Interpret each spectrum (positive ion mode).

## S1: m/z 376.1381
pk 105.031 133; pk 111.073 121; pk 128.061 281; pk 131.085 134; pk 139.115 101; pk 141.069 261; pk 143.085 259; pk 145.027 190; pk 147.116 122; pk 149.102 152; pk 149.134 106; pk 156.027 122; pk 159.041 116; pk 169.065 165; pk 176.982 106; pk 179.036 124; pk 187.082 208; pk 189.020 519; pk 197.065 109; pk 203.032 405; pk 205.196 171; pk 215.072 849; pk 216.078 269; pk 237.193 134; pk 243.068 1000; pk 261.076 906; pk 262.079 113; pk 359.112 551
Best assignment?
The ion is C19H22NO7+. Confidence 0.97. Elutes at 189 s.
Assigned peaks: 131.085: C10H11+ | 141.069: C11H9+ | 143.085: C11H11+ | 145.027: C9H5O2+ | 147.116: C11H15+ | 149.134: C11H17+ | 169.065: C12H9O+ | 179.036: C9H7O4+ | 197.065: C6H13O7+ | 203.032: C11H7O4+ | 215.072: C13H11O3+ | 261.076: C14H13O5+ | 359.112: C19H19O7+

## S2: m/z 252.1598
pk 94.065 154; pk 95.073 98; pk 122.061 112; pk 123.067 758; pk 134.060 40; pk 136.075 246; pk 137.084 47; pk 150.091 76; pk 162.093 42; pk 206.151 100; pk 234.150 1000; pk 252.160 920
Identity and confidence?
Ion C14H22NO3+, likely [M+H]+ of C14H21NO3; structure open. Confidence 0.90. Elutes at 123 s.
Assigned peaks: 94.065: C6H8N+ | 122.061: C7H8NO+ | 134.060: C8H8NO+ | 136.075: C8H10NO+ | 150.091: C9H12NO+ | 162.093: C10H12NO+ | 234.150: C14H20NO2+ | 252.160: C14H22NO3+ (precursor)

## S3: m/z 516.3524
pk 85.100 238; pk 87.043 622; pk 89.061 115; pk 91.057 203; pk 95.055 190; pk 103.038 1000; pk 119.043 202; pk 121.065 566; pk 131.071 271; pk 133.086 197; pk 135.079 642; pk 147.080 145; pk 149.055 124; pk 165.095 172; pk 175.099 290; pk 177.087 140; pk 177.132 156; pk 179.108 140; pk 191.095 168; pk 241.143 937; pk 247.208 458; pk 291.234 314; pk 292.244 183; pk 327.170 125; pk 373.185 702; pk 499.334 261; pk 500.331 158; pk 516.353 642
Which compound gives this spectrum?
The ion is C27H50NO8+. Confidence 0.99. Elutes at 249 s.
Assigned peaks: 85.100: C6H13+ | 87.043: C4H7O2+ | 103.038: C4H7O3+ | 121.065: C8H9O+ | 131.071: C6H11O3+ | 135.079: C9H11O+ | 147.080: C10H11O+ | 179.108: C11H15O2+ | 241.143: C13H21O4+ | 247.208: C17H27O+ | 291.234: C19H31O2+ | 373.185: C18H29O8+ | 516.353: C27H50NO8+ (precursor)

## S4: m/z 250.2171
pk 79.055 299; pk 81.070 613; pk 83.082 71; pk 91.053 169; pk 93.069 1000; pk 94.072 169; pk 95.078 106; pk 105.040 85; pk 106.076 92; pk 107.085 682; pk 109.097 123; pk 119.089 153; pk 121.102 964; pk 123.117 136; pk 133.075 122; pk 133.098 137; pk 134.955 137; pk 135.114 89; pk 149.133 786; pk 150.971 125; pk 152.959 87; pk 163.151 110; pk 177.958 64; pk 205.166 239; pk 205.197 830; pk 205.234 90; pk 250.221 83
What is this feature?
The ion is C16H28NO+. Likely class: Prenol lipids. Confidence 1.00. Elutes at 227 s.
Assigned peaks: 79.055: C6H7+ | 81.070: C6H9+ | 91.053: C7H7+ | 93.069: C7H9+ | 107.085: C8H11+ | 121.102: C9H13+ | 123.117: C9H15+ | 149.133: C11H17+ | 205.197: C15H25+

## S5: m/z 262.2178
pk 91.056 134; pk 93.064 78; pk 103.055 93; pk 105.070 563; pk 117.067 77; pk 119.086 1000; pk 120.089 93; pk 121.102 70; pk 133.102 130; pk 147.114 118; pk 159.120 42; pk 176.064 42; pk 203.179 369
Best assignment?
The ion is C17H28NO+. Confidence 0.95. Elutes at 192 s.
Assigned peaks: 91.056: C7H7+ | 103.055: C8H7+ | 105.070: C8H9+ | 119.086: C9H11+ | 121.102: C9H13+ | 133.102: C10H13+ | 203.179: C15H23+

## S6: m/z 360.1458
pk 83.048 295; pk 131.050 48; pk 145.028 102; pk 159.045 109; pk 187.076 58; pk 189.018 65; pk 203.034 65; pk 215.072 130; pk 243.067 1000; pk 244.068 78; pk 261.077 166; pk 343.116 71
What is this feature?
The ion is C19H22NO6+. Confidence 0.97. Elutes at 208 s.
Assigned peaks: 83.048: C5H7O+ | 131.050: C9H7O+ | 145.028: C9H5O2+ | 159.045: C10H7O2+ | 187.076: C12H11O2+ | 203.034: C11H7O4+ | 215.072: C13H11O3+ | 261.077: C14H13O5+ | 343.116: C19H19O6+

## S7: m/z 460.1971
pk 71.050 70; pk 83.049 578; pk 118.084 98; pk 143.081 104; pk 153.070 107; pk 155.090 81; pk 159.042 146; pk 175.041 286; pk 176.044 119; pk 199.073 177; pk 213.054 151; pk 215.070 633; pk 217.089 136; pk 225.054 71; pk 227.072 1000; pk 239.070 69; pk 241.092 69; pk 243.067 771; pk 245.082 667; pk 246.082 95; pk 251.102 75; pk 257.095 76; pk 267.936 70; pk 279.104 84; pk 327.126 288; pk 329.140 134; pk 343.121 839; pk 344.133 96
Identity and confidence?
The ion is C24H30NO8+. Confidence 0.99. Elutes at 214 s.
Assigned peaks: 71.050: C4H7O+ | 83.049: C5H7O+ | 153.070: C12H9+ | 175.041: C10H7O3+ | 199.073: C13H11O2+ | 213.054: C13H9O3+ | 215.070: C13H11O3+ | 225.054: C14H9O3+ | 227.072: C14H11O3+ | 239.070: C15H11O3+ | 241.092: C8H17O8+ | 243.067: C14H11O4+ | 245.082: C14H13O4+ | 329.140: C19H21O5+ | 344.133: C15H22NO8+

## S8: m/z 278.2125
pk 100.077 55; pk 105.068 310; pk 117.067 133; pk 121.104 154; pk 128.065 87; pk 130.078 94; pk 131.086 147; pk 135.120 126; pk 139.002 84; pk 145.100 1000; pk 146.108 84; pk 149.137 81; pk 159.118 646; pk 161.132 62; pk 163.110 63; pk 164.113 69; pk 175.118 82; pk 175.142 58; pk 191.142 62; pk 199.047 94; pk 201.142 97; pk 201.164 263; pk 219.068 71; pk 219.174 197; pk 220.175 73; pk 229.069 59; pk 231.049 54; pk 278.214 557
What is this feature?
The ion is C17H28NO2+. Confidence 0.92. Elutes at 130 s.
Assigned peaks: 100.077: C5H10NO+ | 105.068: C8H9+ | 131.086: C10H11+ | 145.100: C11H13+ | 159.118: C12H15+ | 161.132: C12H17+ | 163.110: C11H15O+ | 191.142: C13H19O+ | 201.164: C15H21+ | 219.174: C15H23O+ | 278.214: C17H28NO2+ (precursor)

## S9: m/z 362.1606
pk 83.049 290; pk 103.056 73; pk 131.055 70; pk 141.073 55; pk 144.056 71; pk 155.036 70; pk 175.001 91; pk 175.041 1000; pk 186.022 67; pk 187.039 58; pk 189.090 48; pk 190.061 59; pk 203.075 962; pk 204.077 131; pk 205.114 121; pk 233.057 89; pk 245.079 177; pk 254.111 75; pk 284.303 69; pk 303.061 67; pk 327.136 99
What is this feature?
The ion is C19H24NO6+. Confidence 0.99. Elutes at 199 s.
Assigned peaks: 83.049: C5H7O+ | 103.056: C8H7+ | 187.039: C11H7O3+ | 189.090: C12H13O2+ | 233.057: C16H9O2+ | 245.079: C14H13O4+

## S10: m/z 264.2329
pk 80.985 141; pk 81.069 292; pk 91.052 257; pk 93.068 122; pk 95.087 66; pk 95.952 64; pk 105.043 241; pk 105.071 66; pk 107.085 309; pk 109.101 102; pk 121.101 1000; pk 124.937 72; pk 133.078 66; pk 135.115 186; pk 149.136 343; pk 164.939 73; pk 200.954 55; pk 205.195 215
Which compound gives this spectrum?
The ion is C17H30NO+. Confidence 0.95. Elutes at 320 s.
Assigned peaks: 81.069: C6H9+ | 93.068: C7H9+ | 95.087: C7H11+ | 105.071: C8H9+ | 107.085: C8H11+ | 109.101: C8H13+ | 121.101: C9H13+ | 205.195: C15H25+

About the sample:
Mass spectrometer: Maxis II HD Bruker q-TOF
This injection: material: 1,7,7-trimethyl-2-oxo-3-oxabicyclo[2.2.1]heptane-4-carboxylic acid; run type: standard
Dataset: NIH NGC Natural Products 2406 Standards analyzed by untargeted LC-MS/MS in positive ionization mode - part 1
